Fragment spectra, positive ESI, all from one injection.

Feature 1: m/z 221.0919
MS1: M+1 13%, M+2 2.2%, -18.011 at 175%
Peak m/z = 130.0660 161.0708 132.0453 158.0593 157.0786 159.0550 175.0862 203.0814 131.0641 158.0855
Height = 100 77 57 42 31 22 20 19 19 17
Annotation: Likely formula C11H12N2O3 ([M+H]+, ion C11H13N2O3+). Estimated probability 0.82. RT 84 s. Collision energy 15.
Fragment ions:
203.0814 C11H11N2O2+ loss of H2O
175.0862 C10H11N2O+ loss of CH2O2
161.0708 C9H9N2O+ loss of C2H4O2
159.0550 C9H7N2O+ loss of C2H6O2
158.0855 C10H10N2+•
132.0453 C8H6NO+ loss of C3H7NO2
130.0660 C9H8N+ loss of C2H5NO3
Structure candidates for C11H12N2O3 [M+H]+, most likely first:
2-amino-3-(2-hydroxy-2H-indol-3-yl)propanoic acid, NC(CC1=c2ccccc2=NC1O)C(=O)O 10%
5-hydroxy-l-tryptophan, NC(Cc1c[nH]c2ccc(O)cc12)C(=O)O 5%
none of these 85%

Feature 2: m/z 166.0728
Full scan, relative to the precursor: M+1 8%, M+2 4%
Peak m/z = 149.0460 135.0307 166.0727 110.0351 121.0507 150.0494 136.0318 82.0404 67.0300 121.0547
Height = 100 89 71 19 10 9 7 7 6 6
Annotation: Tentative: 1-Methylguanine (C6H7N5O, [M+H]+), Cn1c(N)nc2[nH]cnc2c1=O, or a close isomer. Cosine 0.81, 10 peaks. RT 94 s. Collision energy 15.
Fragment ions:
166.0727 precursor
149.0460 C6H5N4O+ loss of NH3
135.0307 C5H3N4O+ loss of CH5N
121.0507 C5H5N4+ loss of CH3NO
110.0351 C4H4N3O+ loss of C2H4N2
82.0404 C3H4N3+ loss of C3H4N2O
67.0300 C3H3N2+ loss of C3H5N3O

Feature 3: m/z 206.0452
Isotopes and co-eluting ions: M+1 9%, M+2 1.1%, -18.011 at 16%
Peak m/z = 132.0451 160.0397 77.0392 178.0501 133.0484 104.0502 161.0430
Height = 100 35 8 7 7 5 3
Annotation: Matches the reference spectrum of xanthurenic acid. Formula C10H7NO4, ion [M+H]+, structure O=C(O)c1cc(O)c2cccc(O)c2n1. A positional isomer or stereoisomer could give the same spectrum. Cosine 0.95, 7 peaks. RT 115 s. Collision energy 15.
Fragment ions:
178.0501 C9H8NO3+ loss of CO
160.0397 C9H6NO2+ loss of CH2O2
132.0451 C8H6NO+ loss of C2H2O3
104.0502 C7H6N+

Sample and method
MS platform: Waters SYNAPT G2-S
